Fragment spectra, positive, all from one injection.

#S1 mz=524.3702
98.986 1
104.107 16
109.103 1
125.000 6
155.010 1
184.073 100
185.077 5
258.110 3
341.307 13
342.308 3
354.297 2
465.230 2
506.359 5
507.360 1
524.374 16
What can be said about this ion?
Level 3: LPC 18:0 | C26H54NO7P | [M+H]+. Retention 428 s.
Annotated peaks: m/z 104.107 C5H14NO+ | m/z 125.000 C2H6O4P+ | m/z 184.073 C5H15NO4P+ | m/z 341.307 C21H41O3+ | m/z 506.359 C26H53NO6P+ loss of H2O | m/z 524.374 precursor

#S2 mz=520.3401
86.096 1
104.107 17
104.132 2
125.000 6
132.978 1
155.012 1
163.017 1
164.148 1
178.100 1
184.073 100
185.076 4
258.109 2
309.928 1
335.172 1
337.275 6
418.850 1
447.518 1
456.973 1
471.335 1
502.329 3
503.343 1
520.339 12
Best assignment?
[M+H]+ of LPC 18:2, C26H50NO7P (rule-based lipid annotation). Double-bond position and branching are not determined. Retention 379 s.
Annotated peaks: m/z 104.107 C5H14NO+ | m/z 125.000 C2H6O4P+ | m/z 184.073 C5H15NO4P+ | m/z 337.275 C21H37O3+ | m/z 520.339 precursor

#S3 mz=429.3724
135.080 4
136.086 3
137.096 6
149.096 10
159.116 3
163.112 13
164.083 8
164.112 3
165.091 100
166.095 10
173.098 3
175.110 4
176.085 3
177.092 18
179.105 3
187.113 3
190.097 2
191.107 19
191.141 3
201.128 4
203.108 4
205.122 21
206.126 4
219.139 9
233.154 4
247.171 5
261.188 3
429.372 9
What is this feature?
The ion is C29H49O2+. Likely class: Prenol lipids. Retention 631 s.
Annotated peaks: m/z 135.080 C9H11O+ | m/z 137.096 C9H13O+ | m/z 149.096 C10H13O+ | m/z 163.112 C11H15O+ | m/z 165.091 C10H13O2+ | m/z 177.092 C11H13O2+ | m/z 191.107 C12H15O2+ | m/z 203.108 C13H15O2+ | m/z 205.122 C13H17O2+ | m/z 219.139 C14H19O2+ | m/z 247.171 C16H23O2+ | m/z 429.372 precursor
Candidates for C29H48O2 [M+H]+, with the chance of each: Cc1c(C)c2c(c(C)c1O)CCC(C)(C=CCC(C)CCCC(C)CCCC(C)C)O2 0.26 | not listed 0.74

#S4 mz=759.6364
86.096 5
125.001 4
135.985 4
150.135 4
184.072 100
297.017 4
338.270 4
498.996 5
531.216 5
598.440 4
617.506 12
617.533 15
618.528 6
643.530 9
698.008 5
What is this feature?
SM 38:1;O2, C43H87N2O6P, [M+H]+; sphingomyelin by its class-specific fragments. Retention 518 s.
Annotated peaks: m/z 86.096 C5H12N+ | m/z 125.001 C2H6O4P+ | m/z 338.270 C20H36NO3+ | m/z 617.506 C34H70N2O5P+

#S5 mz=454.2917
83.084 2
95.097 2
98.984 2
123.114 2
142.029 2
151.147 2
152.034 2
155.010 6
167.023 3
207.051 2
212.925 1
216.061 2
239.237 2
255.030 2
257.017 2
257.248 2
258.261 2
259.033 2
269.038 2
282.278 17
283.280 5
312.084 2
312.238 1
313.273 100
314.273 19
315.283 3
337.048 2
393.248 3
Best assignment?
LPE 16:0, C21H44NO7P, [M+H]+; lysophosphatidylethanolamine by its class-specific fragments. The spectrum gives chain length, not branching or attachment site. Retention 389 s.
Annotated peaks: m/z 155.010 C3H8O5P+ | m/z 313.273 C19H37O3+

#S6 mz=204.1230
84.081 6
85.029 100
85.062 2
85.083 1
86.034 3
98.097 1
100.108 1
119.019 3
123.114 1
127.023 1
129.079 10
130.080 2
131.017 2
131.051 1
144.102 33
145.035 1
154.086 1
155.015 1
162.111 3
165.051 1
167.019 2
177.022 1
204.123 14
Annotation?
The ion is C9H18NO4+. Retention 16 s.
Annotated peaks: m/z 84.081 C5H10N+ | m/z 85.029 C4H5O2+ | m/z 144.102 C7H14NO2+ loss of C2H4O2 | m/z 204.123 precursor

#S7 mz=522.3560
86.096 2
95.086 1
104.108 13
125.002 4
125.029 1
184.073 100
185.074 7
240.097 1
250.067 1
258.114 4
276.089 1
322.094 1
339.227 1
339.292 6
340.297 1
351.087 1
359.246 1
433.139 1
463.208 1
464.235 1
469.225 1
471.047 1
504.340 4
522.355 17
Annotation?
Fragments are those of a lysophosphatidylcholine. Mass fits LPC 18:1, C26H52NO7P, as [M+H]+. The chain is known only by its carbons and double bonds. Retention 401 s.
Annotated peaks: m/z 104.108 C5H14NO+ | m/z 184.073 C5H15NO4P+ | m/z 522.355 precursor

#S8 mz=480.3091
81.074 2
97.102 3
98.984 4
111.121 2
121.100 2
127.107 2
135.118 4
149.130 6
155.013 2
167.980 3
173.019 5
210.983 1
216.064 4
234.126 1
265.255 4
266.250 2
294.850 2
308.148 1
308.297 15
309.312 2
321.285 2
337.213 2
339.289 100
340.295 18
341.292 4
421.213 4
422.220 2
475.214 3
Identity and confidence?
LPE 18:1, C23H46NO7P, [M+H]+; lysophosphatidylethanolamine by its class-specific fragments. The chain is known only by its carbons and double bonds. Retention 399 s.
Annotated peaks: m/z 135.118 C10H15+ | m/z 339.289 C21H39O3+

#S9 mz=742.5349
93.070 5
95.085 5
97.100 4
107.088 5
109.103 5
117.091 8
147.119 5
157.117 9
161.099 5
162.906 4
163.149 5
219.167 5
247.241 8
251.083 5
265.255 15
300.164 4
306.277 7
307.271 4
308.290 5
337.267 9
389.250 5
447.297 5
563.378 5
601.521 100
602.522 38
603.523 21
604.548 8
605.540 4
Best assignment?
Fragments are those of a phosphatidylethanolamine. Mass fits PE 36:3, C41H76NO8P, as [M+H]+. Only the total of carbons and double bonds is known. Retention 563 s.
Annotated peaks: m/z 93.070 C7H9+ | m/z 95.085 C7H11+ | m/z 117.091 C6H13O2+ | m/z 163.149 C12H19+ | m/z 251.083 C13H16O3P+ | m/z 389.250 C27H33O2+ | m/z 601.521 C39H69O4+

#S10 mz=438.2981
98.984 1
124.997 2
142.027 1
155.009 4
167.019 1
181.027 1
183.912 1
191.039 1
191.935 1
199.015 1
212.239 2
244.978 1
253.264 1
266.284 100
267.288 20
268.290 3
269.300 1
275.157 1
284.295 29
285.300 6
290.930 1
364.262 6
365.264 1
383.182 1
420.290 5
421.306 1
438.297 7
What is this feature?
Ion C21H45NO6P+, likely [M+H]+ of C21H44NO6P; structure open. Likely class: Glycerophospholipids. Retention 401 s.
Annotated peaks: m/z 266.284 C18H36N+ | m/z 284.295 C18H38NO+ | m/z 364.262 C18H39NO4P+ loss of C3H6O2 | m/z 420.290 C21H43NO5P+ loss of H2O | m/z 438.297 precursor

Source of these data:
Organism or sample type: Homo sapiens
Acquired on: maXis
Material: breast milk
Clinical group: healthy
Method: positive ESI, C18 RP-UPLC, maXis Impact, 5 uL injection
Extract: methanol-water (4:1)
